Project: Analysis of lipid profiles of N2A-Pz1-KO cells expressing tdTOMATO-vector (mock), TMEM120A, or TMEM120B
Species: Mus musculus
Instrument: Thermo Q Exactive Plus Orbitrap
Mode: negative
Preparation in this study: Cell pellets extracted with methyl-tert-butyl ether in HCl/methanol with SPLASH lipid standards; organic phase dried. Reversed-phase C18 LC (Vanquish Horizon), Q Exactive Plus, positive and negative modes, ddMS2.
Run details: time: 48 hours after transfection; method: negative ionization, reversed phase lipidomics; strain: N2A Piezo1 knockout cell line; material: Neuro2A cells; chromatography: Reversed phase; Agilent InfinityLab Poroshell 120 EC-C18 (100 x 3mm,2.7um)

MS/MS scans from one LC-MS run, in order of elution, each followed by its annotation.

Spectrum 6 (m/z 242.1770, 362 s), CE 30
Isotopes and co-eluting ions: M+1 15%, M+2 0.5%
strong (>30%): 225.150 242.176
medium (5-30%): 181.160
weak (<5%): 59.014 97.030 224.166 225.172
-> Likely formula C13H25NO3 ([M-H]-, ion C13H24NO3-).
Possible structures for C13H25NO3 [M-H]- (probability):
13-amino-13-oxotridecanoic acid, NC(=O)CCCCCCCCCCCC(=O)O (in silico) (0.17)
something else (0.83)
Peak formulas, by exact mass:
59.014: C2H3O2-
97.030: C5H5O2-
181.160: C12H21O- loss of CH3NO2
224.166: C13H22NO2- loss of H2O
225.150: C13H21O3- loss of NH3
242.176: C13H24NO3- precursor

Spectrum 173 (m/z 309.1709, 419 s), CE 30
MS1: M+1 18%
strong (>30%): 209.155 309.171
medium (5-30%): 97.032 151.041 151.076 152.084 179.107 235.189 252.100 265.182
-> Likely formula C17H26O5 ([M-H]-, ion C17H25O5-).
Peak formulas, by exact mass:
151.041: C8H7O3-
151.076: C9H11O2-
152.084: C9H12O2-•
179.107: C11H15O2-
209.155: C13H21O2-
252.100: C13H16O5-•
265.182: C16H25O3- loss of CO2
309.171: C17H25O5- precursor

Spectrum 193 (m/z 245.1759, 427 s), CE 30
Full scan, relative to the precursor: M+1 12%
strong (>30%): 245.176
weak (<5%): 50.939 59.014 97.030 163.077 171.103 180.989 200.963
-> Ion formula C13H25O4-; adduct and structure open.
Peak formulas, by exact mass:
59.014: C2H3O2-
97.030: C5H5O2-
171.103: C9H15O3- loss of C4H10O
245.176: C13H25O4- precursor
